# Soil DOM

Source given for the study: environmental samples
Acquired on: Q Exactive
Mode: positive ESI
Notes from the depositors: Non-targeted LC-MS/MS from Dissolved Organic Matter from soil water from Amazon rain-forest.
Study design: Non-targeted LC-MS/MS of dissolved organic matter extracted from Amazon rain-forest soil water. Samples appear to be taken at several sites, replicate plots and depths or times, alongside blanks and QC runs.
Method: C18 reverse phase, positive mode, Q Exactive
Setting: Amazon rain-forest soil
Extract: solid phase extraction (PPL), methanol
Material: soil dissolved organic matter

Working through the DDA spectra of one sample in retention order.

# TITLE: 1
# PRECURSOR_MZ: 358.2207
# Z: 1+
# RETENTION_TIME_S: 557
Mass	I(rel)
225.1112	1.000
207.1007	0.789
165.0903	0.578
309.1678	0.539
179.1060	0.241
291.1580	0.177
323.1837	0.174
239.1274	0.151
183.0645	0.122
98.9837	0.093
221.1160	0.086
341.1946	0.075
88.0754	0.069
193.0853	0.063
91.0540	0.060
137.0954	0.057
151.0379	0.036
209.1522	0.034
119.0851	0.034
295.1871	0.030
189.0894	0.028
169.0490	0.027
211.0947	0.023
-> Main product ions: 309.1678 C17H25O5+, 225.1112 C12H17O4+, 165.0903 C10H13O2+. Likely formula C18H28O6 ([M+NH4]+, ion C18H32NO6+).

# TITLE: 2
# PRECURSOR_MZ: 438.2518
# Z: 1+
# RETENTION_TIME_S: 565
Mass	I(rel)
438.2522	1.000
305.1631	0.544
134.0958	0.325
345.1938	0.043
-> Likely formula C29H31N3O ([M+H]+, ion C29H32N3O+).

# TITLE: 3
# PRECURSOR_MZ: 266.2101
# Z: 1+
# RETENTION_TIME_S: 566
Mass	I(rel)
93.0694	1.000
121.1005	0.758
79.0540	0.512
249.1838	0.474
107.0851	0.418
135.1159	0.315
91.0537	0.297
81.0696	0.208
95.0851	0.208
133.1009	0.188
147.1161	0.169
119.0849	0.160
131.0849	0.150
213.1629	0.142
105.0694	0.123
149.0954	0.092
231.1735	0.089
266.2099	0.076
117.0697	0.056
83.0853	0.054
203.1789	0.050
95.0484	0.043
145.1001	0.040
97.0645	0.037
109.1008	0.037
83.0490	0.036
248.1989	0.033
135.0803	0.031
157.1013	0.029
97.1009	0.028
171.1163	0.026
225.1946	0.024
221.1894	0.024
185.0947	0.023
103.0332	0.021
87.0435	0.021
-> Peaks explained: 249.1838 C16H25O2+, 135.1159 C10H15+, 121.1005 C9H13+, 107.0851 C8H11+, 93.0694 C7H9+, 79.0540 C6H7+. Composition C16H28NO2+; not identified further.

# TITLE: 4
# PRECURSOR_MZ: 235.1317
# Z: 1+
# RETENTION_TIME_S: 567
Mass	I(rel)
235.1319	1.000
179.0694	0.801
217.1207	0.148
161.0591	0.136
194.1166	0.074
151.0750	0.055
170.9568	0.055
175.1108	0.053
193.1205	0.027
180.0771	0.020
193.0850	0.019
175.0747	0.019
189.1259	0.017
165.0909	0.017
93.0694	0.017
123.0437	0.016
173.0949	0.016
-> Fragments: 217.1207 C14H17O2+, 179.0694 C10H11O3+. Composition C14H19O3+; not identified further.

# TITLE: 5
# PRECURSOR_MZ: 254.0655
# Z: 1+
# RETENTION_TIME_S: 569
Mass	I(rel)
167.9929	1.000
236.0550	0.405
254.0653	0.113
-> Assigned ions: 236.0550 C12H14NS2+, 167.9929 C7H6NS2+. Likely formula C12H15NOS2 ([M+H]+, ion C12H16NOS2+). Class: Benzothiazoles.
Chance of each structure for C12H15NOS2 [M+H]+: 0.41 1-(1,3-benzothiazol-2-ylsulfanyl)pentan-2-ol, CCCC(O)CSc1nc2ccccc2s1 | 0.06 1-(1,3-benzothiazol-2-ylsulfanyl)-2-methylbutan-2-ol, CCC(C)(O)CSc1nc2ccccc2s1 | 0.53 none of these

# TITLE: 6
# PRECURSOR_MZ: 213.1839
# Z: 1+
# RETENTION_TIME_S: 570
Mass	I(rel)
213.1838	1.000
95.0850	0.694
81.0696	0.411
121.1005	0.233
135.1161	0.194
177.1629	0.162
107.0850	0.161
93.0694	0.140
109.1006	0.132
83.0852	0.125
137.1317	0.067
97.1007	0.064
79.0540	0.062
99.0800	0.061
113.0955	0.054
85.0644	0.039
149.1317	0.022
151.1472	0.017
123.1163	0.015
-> Fragments: 177.1629 C13H21+, 135.1161 C10H15+, 95.0850 C7H11+, 81.0696 C6H9+. Composition C13H25O2+; not identified further.

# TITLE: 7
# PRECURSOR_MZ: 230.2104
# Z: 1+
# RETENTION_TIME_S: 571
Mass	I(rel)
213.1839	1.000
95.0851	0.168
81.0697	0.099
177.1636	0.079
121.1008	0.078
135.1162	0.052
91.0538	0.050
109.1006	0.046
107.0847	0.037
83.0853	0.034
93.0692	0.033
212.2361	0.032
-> Main product ions: 213.1839 C13H25O2+, 177.1636 C13H21+, 95.0851 C7H11+, 81.0697 C6H9+. Likely formula C13H24O2 ([M+NH4]+, ion C13H28NO2+). Class: Organooxygen compounds.
Chance of each structure for C13H24O2 [M+NH4]+: 0.08 11-methyldodecane-2,10-dione, CC(=O)CCCCCCCC(=O)C(C)C | 0.05 tridecane-2,12-dione, CC(=O)CCCCCCCCCC(C)=O | 0.87 none of these

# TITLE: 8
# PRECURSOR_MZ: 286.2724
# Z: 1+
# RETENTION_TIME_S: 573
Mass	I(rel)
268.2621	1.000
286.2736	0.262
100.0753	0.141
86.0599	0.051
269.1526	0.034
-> Main product ions: 268.2621 C17H34NO+, 100.0753 C5H10NO+, 86.0599 C4H8NO+. Likely formula C17H35NO2 ([M+H]+, ion C17H36NO2+).
